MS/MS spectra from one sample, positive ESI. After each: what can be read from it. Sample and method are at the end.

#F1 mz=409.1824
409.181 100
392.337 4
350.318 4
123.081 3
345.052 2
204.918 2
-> Unassigned. Retention 4.8 min.

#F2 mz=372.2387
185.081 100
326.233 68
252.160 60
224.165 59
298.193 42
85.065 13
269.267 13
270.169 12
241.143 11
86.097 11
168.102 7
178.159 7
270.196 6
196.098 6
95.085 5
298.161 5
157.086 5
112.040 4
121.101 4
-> Fragments: 326.233 C18H32NO4+, 185.081 C9H13O4+. Likely formula C19H33NO6 ([M+H]+, ion C19H34NO6+). Likely class: Carboxylic acids and derivatives. Retention 4.8 min.

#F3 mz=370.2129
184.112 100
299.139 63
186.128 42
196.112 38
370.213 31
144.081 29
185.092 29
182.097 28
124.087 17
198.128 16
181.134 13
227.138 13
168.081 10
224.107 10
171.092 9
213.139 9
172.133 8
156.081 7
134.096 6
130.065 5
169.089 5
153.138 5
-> Fragments: 299.139 C17H19N2O3+, 196.112 C14H14N+, 186.128 C13H16N+, 184.112 C13H14N+. Tentative composition C21H28N3O3+. Retention 4.7 min.

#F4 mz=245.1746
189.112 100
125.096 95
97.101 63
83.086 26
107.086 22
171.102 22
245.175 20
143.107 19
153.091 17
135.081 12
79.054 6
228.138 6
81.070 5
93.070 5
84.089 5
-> Likely formula C13H24O4 ([M+H]+, ion C13H25O4+). Likely class: Fatty Acyls. Retention 4.8 min.
Ranked candidates for C13H24O4 [M+H]+: 9-butoxy-9-oxononanoic acid, CCCCOC(=O)CCCCCCCC(=O)O (in silico), p=16%; not listed, p=84%

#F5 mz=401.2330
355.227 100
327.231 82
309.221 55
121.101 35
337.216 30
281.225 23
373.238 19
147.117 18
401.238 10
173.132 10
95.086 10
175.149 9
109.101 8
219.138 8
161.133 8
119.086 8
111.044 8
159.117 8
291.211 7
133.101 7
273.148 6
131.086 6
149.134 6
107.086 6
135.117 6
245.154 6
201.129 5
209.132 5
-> Peaks explained: 355.227 C23H31O3+, 327.231 C22H31O2+, 309.221 C22H29O+. Composition C24H33O5+; not identified further. Retention 4.7 min.

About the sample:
Species: Amycolatopsis
Acquired on: Q-Exactive
Preparation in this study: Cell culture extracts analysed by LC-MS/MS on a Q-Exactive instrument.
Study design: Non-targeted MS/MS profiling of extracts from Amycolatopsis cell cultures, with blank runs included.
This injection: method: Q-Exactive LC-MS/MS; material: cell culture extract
Dataset: Amycolatopsis Extracts
Tags: Amycolatopsis, LC-MS/MS, extracts
